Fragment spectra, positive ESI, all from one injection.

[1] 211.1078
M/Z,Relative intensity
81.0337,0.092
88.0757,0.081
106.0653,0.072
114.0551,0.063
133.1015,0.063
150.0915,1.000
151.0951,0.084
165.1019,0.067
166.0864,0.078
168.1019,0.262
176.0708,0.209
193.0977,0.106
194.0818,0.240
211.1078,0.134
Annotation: C10H15N2O3+; most likely C10H14N2O3 as [M+H]+. No structure assigned. Estimated probability 0.94. Eluted at 2.1 min.
Ranked candidates for C10H14N2O3 [M+H]+: NC(=O)c1ccn(CCCCC(=O)O)c1 (in silico) (0.10); not listed (0.90)
Peak assignments: 211.1078 precursor; 194.0818 C10H12NO3+; 193.0977 C10H13N2O2+; 176.0708 C10H10NO2+; 168.1019 C9H14NO2+; 166.0864 C9H12NO2+; 165.1019 C9H13N2O+; 150.0915 C9H12NO+; 114.0551 C5H8NO2+; 106.0653 C7H8N+; 88.0757 C4H10NO+; 81.0337 C5H5O+

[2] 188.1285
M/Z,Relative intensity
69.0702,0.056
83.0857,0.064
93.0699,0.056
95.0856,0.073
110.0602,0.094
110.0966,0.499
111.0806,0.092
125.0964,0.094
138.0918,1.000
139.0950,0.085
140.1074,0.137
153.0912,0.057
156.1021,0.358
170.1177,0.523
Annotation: C9H18NO3+; most likely C9H17NO3 as [M+H]+. No structure assigned. Estimated probability 0.99. Eluted at 2.5 min.
Peak assignments: 170.1177 C9H16NO2+; 156.1021 C8H14NO2+; 153.0912 C9H13O2+; 140.1074 C8H14NO+; 138.0918 C8H12NO+; 125.0964 C8H13O+; 111.0806 C7H11O+; 110.0966 C7H12N+; 110.0602 C6H8NO+; 95.0856 C7H11+; 93.0699 C7H9+; 83.0857 C6H11+; 69.0702 C5H9+

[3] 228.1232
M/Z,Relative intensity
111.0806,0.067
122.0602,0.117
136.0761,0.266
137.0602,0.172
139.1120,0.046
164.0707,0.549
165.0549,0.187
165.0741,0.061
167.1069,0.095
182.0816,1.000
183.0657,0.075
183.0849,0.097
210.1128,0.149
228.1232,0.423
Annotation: Composition C11H18NO4+; not identified further. Estimated probability 1.00. Eluted at 2.3 min.
Peak assignments: 228.1232 precursor; 210.1128 C11H16NO3+; 183.0657 C9H11O4+; 182.0816 C9H12NO3+; 167.1069 C10H15O2+; 165.0549 C9H9O3+; 164.0707 C9H10NO2+; 139.1120 C9H15O+; 137.0602 C8H9O2+; 136.0761 C8H10NO+; 122.0602 C7H8NO+; 111.0806 C7H11O+

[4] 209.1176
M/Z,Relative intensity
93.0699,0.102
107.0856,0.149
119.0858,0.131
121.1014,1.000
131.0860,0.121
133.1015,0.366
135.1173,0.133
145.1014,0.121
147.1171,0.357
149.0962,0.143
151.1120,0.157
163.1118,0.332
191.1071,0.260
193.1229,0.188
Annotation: Composition C12H17O3+; not identified further. May be an in-source fragment. Estimated probability 1.00. Eluted at 2.6 min.
Peak assignments: 191.1071 C12H15O2+; 163.1118 C11H15O+; 151.1120 C10H15O+; 149.0962 C10H13O+; 147.1171 C11H15+; 145.1014 C11H13+; 135.1173 C10H15+; 133.1015 C10H13+; 131.0860 C10H11+; 121.1014 C9H13+; 119.0858 C9H11+; 107.0856 C8H11+; 93.0699 C7H9+

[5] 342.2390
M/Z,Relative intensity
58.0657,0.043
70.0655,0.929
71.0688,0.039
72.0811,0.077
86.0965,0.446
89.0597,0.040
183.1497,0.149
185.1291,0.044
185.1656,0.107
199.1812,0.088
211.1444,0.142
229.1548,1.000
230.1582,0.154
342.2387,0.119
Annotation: [M+H]+ of diprotin A (C17H31N3O4); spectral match. CCC(C)C(N)C(=O)N1CCCC1C(=O)NC(C(=O)O)C(C)CC Regioisomers cannot be ruled out by MS2. Eluted at 2.6 min.
Peak assignments: 342.2387 precursor; 229.1548 C11H21N2O3+; 211.1444 C11H19N2O2+; 183.1497 C10H19N2O+; 86.0965 C5H12N+; 72.0811 C4H10N+; 70.0655 C4H8N+

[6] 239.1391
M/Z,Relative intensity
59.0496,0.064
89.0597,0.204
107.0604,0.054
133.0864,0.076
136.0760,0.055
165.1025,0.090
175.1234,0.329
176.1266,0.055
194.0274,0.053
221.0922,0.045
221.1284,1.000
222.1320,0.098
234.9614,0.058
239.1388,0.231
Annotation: C12H19N2O3+; most likely C12H18N2O3 as [M+H]+. No structure assigned. Estimated probability 0.93. Eluted at 2.2 min.
Peak assignments: 239.1388 precursor; 221.1284 C12H17N2O2+; 175.1234 C11H15N2+; 165.1025 C9H13N2O+; 136.0760 C8H10NO+; 107.0604 C6H7N2+; 59.0496 C3H7O+

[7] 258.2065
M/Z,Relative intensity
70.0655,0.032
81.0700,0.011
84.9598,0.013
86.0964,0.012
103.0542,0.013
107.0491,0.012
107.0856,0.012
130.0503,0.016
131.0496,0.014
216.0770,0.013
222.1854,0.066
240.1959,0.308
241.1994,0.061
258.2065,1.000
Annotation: C14H28NO3+; most likely C14H27NO3 as [M+H]+. No structure assigned. Estimated probability 0.91. Eluted at 2.5 min.
Ranked candidates for C14H27NO3 [M+H]+: CC1NC(CCCCCCCC(=O)O)CCC1O (0.21); not listed (0.79)
Peak assignments: 258.2065 precursor; 240.1959 C14H26NO2+; 222.1854 C14H24NO+; 130.0503 C5H8NO3+; 103.0542 C8H7+; 70.0655 C4H8N+

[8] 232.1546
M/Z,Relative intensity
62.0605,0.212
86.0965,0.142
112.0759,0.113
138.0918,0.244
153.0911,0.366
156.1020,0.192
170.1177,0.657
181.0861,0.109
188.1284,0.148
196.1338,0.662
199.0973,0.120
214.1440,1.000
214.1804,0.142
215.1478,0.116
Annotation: Composition C11H22NO4+; not identified further. Estimated probability 1.00. Eluted at 2.5 min.
Peak assignments: 214.1440 C11H20NO3+; 196.1338 C11H18NO2+; 188.1284 C9H18NO3+; 170.1177 C9H16NO2+; 156.1020 C8H14NO2+; 153.0911 C9H13O2+; 138.0918 C8H12NO+; 112.0759 C6H10NO+; 86.0965 C5H12N+; 62.0605 C2H8NO+

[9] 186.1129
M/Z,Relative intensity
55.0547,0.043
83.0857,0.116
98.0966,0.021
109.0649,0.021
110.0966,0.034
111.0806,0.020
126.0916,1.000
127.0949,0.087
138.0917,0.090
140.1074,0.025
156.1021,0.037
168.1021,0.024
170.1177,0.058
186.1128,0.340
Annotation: Composition C9H16NO3+; not identified further. Estimated probability 0.99. Eluted at 2.6 min.
Peak assignments: 186.1128 precursor; 138.0917 C8H12NO+; 126.0916 C7H12NO+; 83.0857 C6H11+; 55.0547 C4H7+

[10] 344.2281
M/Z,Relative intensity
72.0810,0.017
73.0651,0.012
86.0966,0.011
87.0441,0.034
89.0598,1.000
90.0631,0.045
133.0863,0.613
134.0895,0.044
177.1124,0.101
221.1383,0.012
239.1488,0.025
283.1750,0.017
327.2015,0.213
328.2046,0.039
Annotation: C14H30O8, seen as [M+NH4]+; assigned to heptaethylene glycol, OCCOCCOCCOCCOCCOCCOCCO. Likely class: Organooxygen compounds. Estimated probability 0.96. Eluted at 2.2 min.
Ranked candidates for C14H30O8 [M+NH4]+: heptaethylene glycol, OCCOCCOCCOCCOCCOCCOCCO (0.96); not listed (0.04)
Peak assignments: 327.2015 C14H31O8+; 177.1124 C8H17O4+ (piece *CCOCCOCCOCCO); 133.0863 C6H13O3+ (piece *CCOCCOCCO); 89.0598 C4H9O2+ (piece *CCOCCO)

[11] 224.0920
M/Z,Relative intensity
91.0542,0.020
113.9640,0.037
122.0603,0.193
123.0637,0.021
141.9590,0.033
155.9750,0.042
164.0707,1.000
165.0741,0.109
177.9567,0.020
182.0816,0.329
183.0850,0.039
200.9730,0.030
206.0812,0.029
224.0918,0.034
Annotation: C11H14NO4+; most likely C11H13NO4 as [M+H]+. No structure assigned. Estimated probability 0.99. Eluted at 2.3 min.
Ranked candidates for C11H13NO4 [M+H]+: 3-(3-acetamido-4-hydroxyphenyl)propanoic acid, CC(=O)Nc1cc(CCC(=O)O)ccc1O (0.26); not listed (0.74)
Peak assignments: 224.0918 precursor; 182.0816 C9H12NO3+; 164.0707 C9H10NO2+; 122.0603 C7H8NO+

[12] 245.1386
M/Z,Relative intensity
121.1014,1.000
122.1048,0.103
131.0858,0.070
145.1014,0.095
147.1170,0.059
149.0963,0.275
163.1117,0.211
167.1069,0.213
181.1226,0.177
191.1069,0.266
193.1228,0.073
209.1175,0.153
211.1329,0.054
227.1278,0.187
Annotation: C12H21O5+; most likely C12H20O5 as [M+H]+. No structure assigned. Estimated probability 0.84. Eluted at 2.6 min.
Peak assignments: 227.1278 C12H19O4+; 209.1175 C12H17O3+; 191.1069 C12H15O2+; 181.1226 C11H17O2+; 167.1069 C10H15O2+; 163.1117 C11H15O+; 149.0963 C10H13O+; 147.1170 C11H15+; 145.1014 C11H13+; 131.0858 C10H11+; 121.1014 C9H13+
